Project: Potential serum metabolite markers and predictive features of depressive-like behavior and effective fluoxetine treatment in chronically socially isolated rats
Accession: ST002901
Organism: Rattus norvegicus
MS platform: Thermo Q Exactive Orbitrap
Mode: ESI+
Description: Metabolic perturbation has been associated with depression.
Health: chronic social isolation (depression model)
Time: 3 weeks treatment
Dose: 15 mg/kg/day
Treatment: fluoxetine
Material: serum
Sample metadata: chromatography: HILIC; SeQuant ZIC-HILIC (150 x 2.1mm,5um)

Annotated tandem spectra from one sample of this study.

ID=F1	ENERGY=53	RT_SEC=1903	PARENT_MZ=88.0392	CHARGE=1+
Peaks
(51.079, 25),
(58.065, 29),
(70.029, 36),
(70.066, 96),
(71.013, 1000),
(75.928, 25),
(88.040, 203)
Ion formula C3H6NO2+; adduct and structure open. Estimated probability 1.00.
Assigned peaks: 71.013: C3H3O2+ loss of NH3 | 88.040: precursor

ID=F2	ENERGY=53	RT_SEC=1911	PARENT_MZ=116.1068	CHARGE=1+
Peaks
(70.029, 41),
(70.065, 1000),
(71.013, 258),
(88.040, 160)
Ion formula C6H14NO+; adduct and structure open. Estimated probability 1.00.
Assigned peaks: 70.065: C4H8N+ loss of C2H6O

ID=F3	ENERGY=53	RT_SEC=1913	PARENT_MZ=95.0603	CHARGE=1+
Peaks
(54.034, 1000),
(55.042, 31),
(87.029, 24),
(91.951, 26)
Ion formula C5H7N2+; adduct and structure open. Estimated probability 1.00.
Assigned peaks: 54.034: C3H4N+ loss of C2H3N

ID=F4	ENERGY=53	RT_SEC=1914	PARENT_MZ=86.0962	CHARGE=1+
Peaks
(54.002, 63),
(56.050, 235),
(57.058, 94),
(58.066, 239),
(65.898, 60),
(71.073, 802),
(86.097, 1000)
Ion formula C5H12N+; adduct and structure open. Likely class: Organonitrogen compounds. Estimated probability 1.00.
Assigned peaks: 56.050: C3H6N+ loss of C2H6 | 58.066: C3H8N+ loss of C2H4 | 86.097: precursor

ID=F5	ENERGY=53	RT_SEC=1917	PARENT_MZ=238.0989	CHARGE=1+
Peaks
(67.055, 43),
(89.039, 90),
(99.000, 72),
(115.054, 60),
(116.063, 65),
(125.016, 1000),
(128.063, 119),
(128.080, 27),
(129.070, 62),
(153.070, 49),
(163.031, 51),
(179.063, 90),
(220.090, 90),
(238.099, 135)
Level 3: C13H16ClNO | [M+H]+ | Ketamine or isomer | C1(=O)CCCCC1(NC)c1ccccc1Cl. Compound class: Benzenoids > Benzene and substituted derivatives.
Assigned peaks: 67.055: C5H7+ | 89.039: C7H5+ | 99.000: C5H4Cl+ | 115.054: C9H7+ | 125.016: C7H6Cl+ | 128.063: C10H8+• | 129.070: C10H9+ | 163.031: C10H8Cl+ loss of C3H9NO | 238.099: precursor

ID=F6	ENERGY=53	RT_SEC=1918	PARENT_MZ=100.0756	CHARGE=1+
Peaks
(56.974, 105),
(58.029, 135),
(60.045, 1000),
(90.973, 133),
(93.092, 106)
Ion formula C5H10NO+; adduct and structure open. Estimated probability 0.99.
Candidates for C5H9NO [M+H]+, with the chance of each: alpha-Valerolactam, CCCC1NC1=O 13% | 3-propan-2-ylaziridin-2-one, CC(C)C1NC1=O 7% | N-methylcyclopropanecarboxamide, CNC(=O)C1CC1 5% | other 75%
Assigned peaks: 58.029: C2H4NO+ loss of C3H6 | 60.045: C2H6NO+ loss of C3H4

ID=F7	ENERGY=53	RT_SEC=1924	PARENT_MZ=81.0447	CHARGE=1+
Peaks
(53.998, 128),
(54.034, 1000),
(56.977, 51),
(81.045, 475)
Ion formula C4H5N2+; adduct and structure open. Estimated probability 0.99.
Candidates for C4H4N2 [M+H]+, with the chance of each: Pyrimidine, c1cncnc1 7% | Pyrazine, c1cnccn1 7% | other 86%
Assigned peaks: 54.034: C3H4N+ loss of HCN | 81.045: precursor

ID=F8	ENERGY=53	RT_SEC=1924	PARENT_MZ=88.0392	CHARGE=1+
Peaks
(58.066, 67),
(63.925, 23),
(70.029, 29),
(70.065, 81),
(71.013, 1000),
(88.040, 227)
Ion formula C3H6NO2+; adduct and structure open. Estimated probability 1.00.
Assigned peaks: 71.013: C3H3O2+ loss of NH3 | 88.040: precursor
